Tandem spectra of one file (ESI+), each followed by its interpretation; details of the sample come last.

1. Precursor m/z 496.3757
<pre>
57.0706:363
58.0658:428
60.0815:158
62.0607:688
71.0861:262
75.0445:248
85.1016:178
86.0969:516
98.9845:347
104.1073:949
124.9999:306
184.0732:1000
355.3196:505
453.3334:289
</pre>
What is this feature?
Ion formula C25H55NO6P+; adduct and structure open. Class: Glycerophospholipids. Elutes at 184 s.
Peak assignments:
- 57.0706 C4H9+
- 58.0658 C3H8N+
- 60.0815 C3H10N+
- 62.0607 C2H8NO+
- 71.0861 C5H11+
- 75.0445 C3H7O2+
- 85.1016 C6H13+
- 86.0969 C5H12N+
- 98.9845 H4O4P+
- 104.1073 C5H14NO+
- 124.9999 C2H6O4P+
- 184.0732 C5H15NO4P+
- 453.3334 C23H50O6P+ loss of C2H5N

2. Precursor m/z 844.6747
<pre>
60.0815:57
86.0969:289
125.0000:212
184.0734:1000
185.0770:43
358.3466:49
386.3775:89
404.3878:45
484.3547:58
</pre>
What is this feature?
[M+H]+ of PC 40:1, C48H94NO8P (rule-based lipid annotation). Elutes at 206 s.
Peak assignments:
- 60.0815 C3H10N+
- 86.0969 C5H12N+
- 125.0000 C2H6O4P+
- 184.0734 C5H15NO4P+
- 358.3466 C25H44N+

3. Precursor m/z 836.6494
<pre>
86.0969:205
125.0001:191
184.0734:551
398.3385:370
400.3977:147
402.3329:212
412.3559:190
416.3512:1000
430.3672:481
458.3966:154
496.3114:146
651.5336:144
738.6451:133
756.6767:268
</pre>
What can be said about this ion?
The ion is best explained as C49H91NO7P+. Elutes at 193 s.
Peak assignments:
- 86.0969 C5H12N+
- 125.0001 C2H6O4P+
- 184.0734 C5H15NO4P+
- 651.5336 C36H76O7P+ loss of C13H15N
- 738.6451 C48H84NO4+ loss of CH7O3P

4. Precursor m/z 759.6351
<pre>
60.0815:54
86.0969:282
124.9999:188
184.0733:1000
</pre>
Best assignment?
Fragments are those of a sphingomyelin. Mass fits SM 38:1;O2, C43H87N2O6P, as [M+H]+. Elutes at 175 s.
Peak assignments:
- 60.0815 C3H10N+
- 86.0969 C5H12N+
- 124.9999 C2H6O4P+
- 184.0733 C5H15NO4P+

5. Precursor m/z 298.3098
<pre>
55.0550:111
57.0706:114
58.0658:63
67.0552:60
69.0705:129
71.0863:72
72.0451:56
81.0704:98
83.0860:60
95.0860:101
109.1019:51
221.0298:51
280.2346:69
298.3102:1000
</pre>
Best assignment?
Ion formula C19H40NO+; adduct and structure open. Elutes at 179 s.
Peak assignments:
- 55.0550 C4H7+
- 57.0706 C4H9+
- 58.0658 C3H8N+
- 67.0552 C5H7+
- 69.0705 C5H9+
- 71.0863 C5H11+
- 72.0451 C3H6NO+
- 81.0704 C6H9+
- 83.0860 C6H11+
- 95.0860 C7H11+
- 109.1019 C8H13+ loss of C11H27NO
- 298.3102 C19H40NO+ (precursor)

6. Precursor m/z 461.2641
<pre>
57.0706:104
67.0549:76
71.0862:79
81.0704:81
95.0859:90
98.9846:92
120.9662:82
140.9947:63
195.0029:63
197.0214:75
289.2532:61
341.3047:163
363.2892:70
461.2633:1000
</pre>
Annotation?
C21H43O7P, [M+Na]+: LPA 18:0 or an isomer (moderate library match). Elutes at 188 s.
Peak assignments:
- 57.0706 C4H9+
- 67.0549 C5H7+
- 71.0862 C5H11+
- 81.0704 C6H9+
- 95.0859 C7H11+
- 195.0029 C3H9NaO6P+
- 461.2633 C21H43NaO7P+ (precursor)

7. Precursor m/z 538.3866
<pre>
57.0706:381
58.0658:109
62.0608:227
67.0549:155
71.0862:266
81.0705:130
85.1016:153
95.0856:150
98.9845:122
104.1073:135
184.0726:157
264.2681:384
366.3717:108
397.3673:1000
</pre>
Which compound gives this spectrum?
Ion formula C27H57NO7P+; adduct and structure open. Class: Glycerophospholipids. Elutes at 201 s.
Peak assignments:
- 57.0706 C4H9+
- 58.0658 C3H8N+
- 62.0608 C2H8NO+
- 67.0549 C5H7+
- 71.0862 C5H11+
- 81.0705 C6H9+
- 85.1016 C6H13+
- 95.0856 C7H11+
- 98.9845 H4O4P+
- 104.1073 C5H14NO+
- 397.3673 C25H49O3+ loss of C2H8NO4P

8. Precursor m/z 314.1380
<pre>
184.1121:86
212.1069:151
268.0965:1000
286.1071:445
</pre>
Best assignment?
Best structure, with high confidence: Coumarin 314, CCOC(=O)c1cc2cc3c4c(c2oc1=O)CCCN4CCC3 (C18H19NO4, [M+H]+). Class: Coumarins and derivatives. Elutes at 210 s.
Peak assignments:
- 184.1121 C13H14N+ loss of C5H6O4
- 212.1069 C14H14NO+ loss of C4H6O3
- 268.0965 C16H14NO3+ loss of C2H6O
- 286.1071 C16H16NO4+ loss of C2H4
Candidates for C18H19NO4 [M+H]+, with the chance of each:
- Coumarin 314, CCOC(=O)c1cc2cc3c4c(c2oc1=O)CCCN4CCC3: 0.90
- something else: 0.10

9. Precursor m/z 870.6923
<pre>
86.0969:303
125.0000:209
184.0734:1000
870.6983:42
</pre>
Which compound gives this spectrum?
PC 42:2, C50H96NO8P, [M+H]+; phosphatidylcholine by its class-specific fragments. Elutes at 196 s.
Peak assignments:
- 86.0969 C5H12N+
- 125.0000 C2H6O4P+
- 184.0734 C5H15NO4P+
- 870.6983 C50H97NO8P+ (precursor)

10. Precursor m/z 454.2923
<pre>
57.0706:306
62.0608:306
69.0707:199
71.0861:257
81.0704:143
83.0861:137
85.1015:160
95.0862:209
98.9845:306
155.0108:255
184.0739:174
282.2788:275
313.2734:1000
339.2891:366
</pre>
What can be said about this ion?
Ion formula C21H45NO7P+; adduct and structure open. Elutes at 192 s.
Peak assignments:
- 57.0706 C4H9+
- 62.0608 C2H8NO+
- 69.0707 C5H9+
- 71.0861 C5H11+
- 81.0704 C6H9+
- 83.0861 C6H11+
- 85.1015 C6H13+
- 95.0862 C7H11+
- 98.9845 H4O4P+
- 155.0108 C3H8O5P+
- 184.0739 C5H15NO4P+
- 282.2788 C18H36NO+ loss of C3H9O6P
- 313.2734 C19H37O3+ loss of C2H8NO4P

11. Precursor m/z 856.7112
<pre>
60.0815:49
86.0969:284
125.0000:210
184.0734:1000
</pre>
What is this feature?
Level 3: PC O-42:2 | C50H98NO7P | [M+H]+. Elutes at 198 s.
Peak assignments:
- 60.0815 C3H10N+
- 86.0969 C5H12N+
- 125.0000 C2H6O4P+
- 184.0734 C5H15NO4P+

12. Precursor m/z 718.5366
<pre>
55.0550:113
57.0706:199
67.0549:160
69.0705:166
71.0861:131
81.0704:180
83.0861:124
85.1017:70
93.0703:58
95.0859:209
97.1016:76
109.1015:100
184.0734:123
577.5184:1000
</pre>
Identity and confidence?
Ion formula C39H77NO8P+; adduct and structure open. Class: Glycerophospholipids. Elutes at 181 s.
Peak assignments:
- 55.0550 C4H7+
- 57.0706 C4H9+
- 67.0549 C5H7+
- 69.0705 C5H9+
- 71.0861 C5H11+
- 81.0704 C6H9+
- 83.0861 C6H11+
- 85.1017 C6H13+
- 93.0703 C7H9+
- 95.0859 C7H11+
- 97.1016 C7H13+
- 109.1015 C8H13+
- 184.0734 C5H15NO4P+
- 577.5184 C37H69O4+ loss of C2H8NO4P

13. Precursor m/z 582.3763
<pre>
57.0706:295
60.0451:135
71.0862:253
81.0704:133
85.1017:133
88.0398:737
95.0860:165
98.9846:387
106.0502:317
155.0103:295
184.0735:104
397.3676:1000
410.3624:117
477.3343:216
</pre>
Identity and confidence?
[M+H]+ of LPS 22:0, C28H56NO9P. Elutes at 189 s.
Peak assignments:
- 57.0706 C4H9+
- 60.0451 C2H6NO+
- 71.0862 C5H11+
- 81.0704 C6H9+
- 85.1017 C6H13+
- 88.0398 C3H6NO2+
- 95.0860 C7H11+
- 98.9846 H4O4P+
- 106.0502 C3H8NO3+
- 155.0103 C3H8O5P+
- 184.0735 C5H15NO4P+
- 397.3676 C25H49O3+ loss of C3H8NO6P
- 410.3624 C25H48NO3+ loss of C3H9O6P
- 477.3343 C25H50O6P+ loss of C3H7NO3

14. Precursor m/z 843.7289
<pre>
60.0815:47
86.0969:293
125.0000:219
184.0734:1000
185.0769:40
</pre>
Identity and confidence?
Fragments are those of a sphingomyelin. Mass fits SM 44:1;O2, C49H99N2O6P, as [M+H]+. Elutes at 217 s.
Peak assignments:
- 60.0815 C3H10N+
- 86.0969 C5H12N+
- 125.0000 C2H6O4P+
- 184.0734 C5H15NO4P+

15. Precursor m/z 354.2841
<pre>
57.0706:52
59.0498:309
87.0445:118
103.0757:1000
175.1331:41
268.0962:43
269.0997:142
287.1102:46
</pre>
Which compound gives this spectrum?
Ion C17H40NO6+, likely [M+NH4]+ of C17H36O6; structure open. Elutes at 173 s.
Peak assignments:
- 57.0706 C4H9+
- 59.0498 C3H7O+
- 87.0445 C4H7O2+
- 103.0757 C5H11O2+
- 175.1331 C9H19O3+ loss of C8H21NO3
Candidates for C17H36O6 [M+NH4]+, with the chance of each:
- CCCCOCCOCCOCOCCOCCOCCCC: 0.42
- something else: 0.58

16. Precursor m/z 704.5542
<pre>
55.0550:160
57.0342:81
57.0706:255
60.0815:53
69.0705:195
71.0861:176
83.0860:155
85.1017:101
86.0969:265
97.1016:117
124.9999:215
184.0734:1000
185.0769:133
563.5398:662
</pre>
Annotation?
Ion formula C39H79NO7P+; adduct and structure open. Class: Glycerophospholipids. Elutes at 201 s.
Peak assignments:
- 55.0550 C4H7+
- 57.0342 C3H5O+
- 57.0706 C4H9+
- 60.0815 C3H10N+
- 69.0705 C5H9+
- 71.0861 C5H11+
- 83.0860 C6H11+
- 85.1017 C6H13+
- 86.0969 C5H12N+
- 97.1016 C7H13+
- 124.9999 C2H6O4P+
- 184.0734 C5H15NO4P+
- 563.5398 C37H71O3+ loss of C2H8NO4P

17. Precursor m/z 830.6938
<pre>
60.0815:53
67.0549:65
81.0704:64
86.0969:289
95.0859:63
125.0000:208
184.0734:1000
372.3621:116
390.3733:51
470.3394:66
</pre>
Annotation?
Level 3: PC O-40:1 | C48H96NO7P | [M+H]+. Elutes at 225 s.
Peak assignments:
- 60.0815 C3H10N+
- 67.0549 C5H7+
- 81.0704 C6H9+
- 86.0969 C5H12N+
- 95.0859 C7H11+
- 125.0000 C2H6O4P+
- 184.0734 C5H15NO4P+
- 372.3621 C26H46N+
- 390.3733 C26H48NO+

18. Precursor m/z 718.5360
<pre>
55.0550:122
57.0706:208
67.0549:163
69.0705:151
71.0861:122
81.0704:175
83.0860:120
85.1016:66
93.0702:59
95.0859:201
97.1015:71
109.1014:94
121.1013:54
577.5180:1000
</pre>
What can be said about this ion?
Level 3: PE 34:1 | C39H76NO8P | [M+H]+. Elutes at 223 s.
Peak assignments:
- 55.0550 C4H7+
- 57.0706 C4H9+
- 67.0549 C5H7+
- 69.0705 C5H9+
- 71.0861 C5H11+
- 81.0704 C6H9+
- 83.0860 C6H11+
- 85.1016 C6H13+
- 93.0702 C7H9+
- 95.0859 C7H11+
- 97.1015 C7H13+
- 109.1014 C8H13+
- 121.1013 C9H13+

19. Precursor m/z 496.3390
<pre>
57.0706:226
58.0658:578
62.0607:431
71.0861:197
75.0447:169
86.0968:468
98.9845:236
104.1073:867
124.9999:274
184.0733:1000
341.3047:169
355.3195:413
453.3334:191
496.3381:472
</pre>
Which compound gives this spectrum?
Ion formula C24H51NO7P+; adduct and structure open. Class: Glycerophospholipids. Elutes at 182 s.
Peak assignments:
- 57.0706 C4H9+
- 58.0658 C3H8N+
- 62.0607 C2H8NO+
- 71.0861 C5H11+
- 75.0447 C3H7O2+
- 86.0968 C5H12N+
- 98.9845 H4O4P+
- 104.1073 C5H14NO+
- 124.9999 C2H6O4P+
- 184.0733 C5H15NO4P+
- 341.3047 C21H41O3+ loss of C3H10NO4P
- 453.3334 C23H50O6P+ loss of HNCO
- 496.3381 C24H51NO7P+ (precursor)

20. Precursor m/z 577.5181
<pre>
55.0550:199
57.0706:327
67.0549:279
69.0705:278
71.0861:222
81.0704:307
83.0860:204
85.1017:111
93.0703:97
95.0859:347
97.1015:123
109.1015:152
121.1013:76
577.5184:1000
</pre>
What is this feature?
Ion formula C37H69O4+; adduct and structure open. Class: Glycerolipids. Elutes at 215 s.
Peak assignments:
- 55.0550 C4H7+
- 57.0706 C4H9+
- 67.0549 C5H7+
- 69.0705 C5H9+
- 71.0861 C5H11+
- 81.0704 C6H9+
- 83.0860 C6H11+
- 85.1017 C6H13+
- 93.0703 C7H9+
- 95.0859 C7H11+
- 97.1015 C7H13+
- 109.1015 C8H13+
- 121.1013 C9H13+
- 577.5184 C37H69O4+ (precursor)

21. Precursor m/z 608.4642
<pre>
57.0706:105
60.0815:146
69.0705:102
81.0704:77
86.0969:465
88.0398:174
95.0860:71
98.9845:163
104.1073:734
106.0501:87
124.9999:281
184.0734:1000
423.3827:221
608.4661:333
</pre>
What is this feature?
[M+H]+ of LPC 24:0, C32H66NO7P (rule-based lipid annotation). Branching and the place of the chain on the backbone are not determined. Elutes at 201 s.
Peak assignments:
- 57.0706 C4H9+
- 60.0815 C3H10N+
- 69.0705 C5H9+
- 81.0704 C6H9+
- 86.0969 C5H12N+
- 88.0398 C3H6NO2+
- 95.0860 C7H11+
- 98.9845 H4O4P+
- 104.1073 C5H14NO+
- 106.0501 C3H8NO3+
- 124.9999 C2H6O4P+
- 184.0734 C5H15NO4P+
- 423.3827 C27H51O3+ loss of C5H16NO4P
- 608.4661 C32H67NO7P+ (precursor)

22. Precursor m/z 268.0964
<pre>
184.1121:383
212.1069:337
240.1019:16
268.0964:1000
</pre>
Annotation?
Ion formula C16H14NO3+; adduct and structure open. Possibly formed in the source. Elutes at 190 s.
Peak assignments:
- 184.1121 C13H14N+ loss of C3O3
- 212.1069 C14H14NO+ loss of C2O2
- 240.1019 C15H14NO2+ loss of CO
- 268.0964 C16H14NO3+ (precursor)

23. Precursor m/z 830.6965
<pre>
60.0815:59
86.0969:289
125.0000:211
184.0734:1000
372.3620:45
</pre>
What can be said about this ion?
ether phosphatidylcholine; PC O-40:1; C48H96NO7P; [M+H]+. Elutes at 197 s.
Peak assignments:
- 60.0815 C3H10N+
- 86.0969 C5H12N+
- 125.0000 C2H6O4P+
- 184.0734 C5H15NO4P+
- 372.3620 C26H46N+

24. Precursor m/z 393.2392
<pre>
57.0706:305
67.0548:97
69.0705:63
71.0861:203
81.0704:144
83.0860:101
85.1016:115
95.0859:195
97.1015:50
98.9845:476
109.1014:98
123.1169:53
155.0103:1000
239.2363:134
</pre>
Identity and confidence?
Ion formula C19H38O6P+; adduct and structure open. Class: Glycerophospholipids. Elutes at 183 s.
Peak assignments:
- 57.0706 C4H9+
- 67.0548 C5H7+
- 69.0705 C5H9+
- 71.0861 C5H11+
- 81.0704 C6H9+
- 83.0860 C6H11+
- 85.1016 C6H13+
- 95.0859 C7H11+
- 97.1015 C7H13+
- 98.9845 H4O4P+
- 109.1014 C8H13+
- 123.1169 C9H15+
- 155.0103 C3H8O5P+
Candidates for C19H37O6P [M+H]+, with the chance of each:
- CPA(16:0/0:0), CCCCCCCCCCCCCCCC(=O)OCC1COP(=O)(O)O1: 0.30
- something else: 0.70

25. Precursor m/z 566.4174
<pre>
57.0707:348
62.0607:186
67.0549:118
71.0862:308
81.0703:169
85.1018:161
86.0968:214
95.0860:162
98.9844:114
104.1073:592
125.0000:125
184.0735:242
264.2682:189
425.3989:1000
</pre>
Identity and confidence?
Ion formula C29H61NO7P+; adduct and structure open. Class: Glycerophospholipids. Elutes at 204 s.
Peak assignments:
- 57.0707 C4H9+
- 62.0607 C2H8NO+
- 67.0549 C5H7+
- 71.0862 C5H11+
- 81.0703 C6H9+
- 85.1018 C6H13+
- 86.0968 C5H12N+
- 95.0860 C7H11+
- 98.9844 H4O4P+
- 104.1073 C5H14NO+
- 125.0000 C2H6O4P+
- 184.0735 C5H15NO4P+
- 264.2682 C18H34N+
- 425.3989 C27H53O3+ loss of C2H8NO4P

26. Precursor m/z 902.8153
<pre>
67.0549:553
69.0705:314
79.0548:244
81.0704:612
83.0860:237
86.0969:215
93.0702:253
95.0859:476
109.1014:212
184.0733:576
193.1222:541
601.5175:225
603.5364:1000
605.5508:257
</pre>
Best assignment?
Precursor ion composition C57H108NO6+; no structure assigned. Elutes at 215 s.
Peak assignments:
- 67.0549 C5H7+
- 69.0705 C5H9+
- 79.0548 C6H7+
- 81.0704 C6H9+
- 83.0860 C6H11+
- 86.0969 C5H12N+
- 93.0702 C7H9+
- 95.0859 C7H11+
- 109.1014 C8H13+
- 184.0733 C9H12O4+•
- 193.1222 C12H17O2+
- 603.5364 C39H71O4+
- 605.5508 C39H73O4+

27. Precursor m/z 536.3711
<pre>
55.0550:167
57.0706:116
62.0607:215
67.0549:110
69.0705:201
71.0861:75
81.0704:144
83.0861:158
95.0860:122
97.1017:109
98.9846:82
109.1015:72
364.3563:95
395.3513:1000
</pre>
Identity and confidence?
[M+H]+ of LPE 22:1, C27H54NO7P (rule-based lipid annotation). Elutes at 190 s.
Peak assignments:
- 55.0550 C4H7+
- 57.0706 C4H9+
- 62.0607 C2H8NO+
- 67.0549 C5H7+
- 69.0705 C5H9+
- 71.0861 C5H11+
- 81.0704 C6H9+
- 83.0861 C6H11+
- 95.0860 C7H11+
- 97.1017 C7H13+
- 98.9846 H4O4P+
- 109.1015 C8H13+

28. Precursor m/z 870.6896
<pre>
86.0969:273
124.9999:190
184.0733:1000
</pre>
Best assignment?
phosphatidylcholine; PC 42:2; C50H96NO8P; [M+H]+. Elutes at 220 s.
Peak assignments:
- 86.0969 C5H12N+
- 124.9999 C2H6O4P+
- 184.0733 C5H15NO4P+

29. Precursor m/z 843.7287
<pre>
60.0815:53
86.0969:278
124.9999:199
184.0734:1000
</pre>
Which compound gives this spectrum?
Fragments are those of a sphingomyelin. Mass fits SM 44:1;O2, C49H99N2O6P, as [M+H]+. Elutes at 194 s.
Peak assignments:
- 60.0815 C3H10N+
- 86.0969 C5H12N+
- 124.9999 C2H6O4P+
- 184.0734 C5H15NO4P+

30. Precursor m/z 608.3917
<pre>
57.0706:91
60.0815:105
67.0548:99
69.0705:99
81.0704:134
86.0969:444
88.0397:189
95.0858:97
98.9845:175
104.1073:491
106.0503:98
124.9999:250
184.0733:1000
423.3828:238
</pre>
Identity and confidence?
Ion formula C30H59NO9P+; adduct and structure open. Elutes at 183 s.
Peak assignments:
- 57.0706 C4H9+
- 60.0815 C3H10N+
- 67.0548 C5H7+
- 69.0705 C5H9+
- 81.0704 C6H9+
- 86.0969 C5H12N+
- 88.0397 C3H6NO2+
- 95.0858 C7H11+
- 98.9845 H4O4P+
- 104.1073 C5H14NO+
- 106.0503 C3H8NO3+
- 124.9999 C2H6O4P+
- 184.0733 C5H15NO4P+
- 423.3828 C27H51O3+ loss of C3H8NO6P

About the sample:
Acquired on: Q Exactive Plus
Study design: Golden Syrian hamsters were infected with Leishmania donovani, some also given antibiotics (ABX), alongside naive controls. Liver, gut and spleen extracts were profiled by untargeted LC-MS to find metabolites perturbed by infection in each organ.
This injection: run type: standard; method: C8 column, positive mode, Q Exactive Plus
Data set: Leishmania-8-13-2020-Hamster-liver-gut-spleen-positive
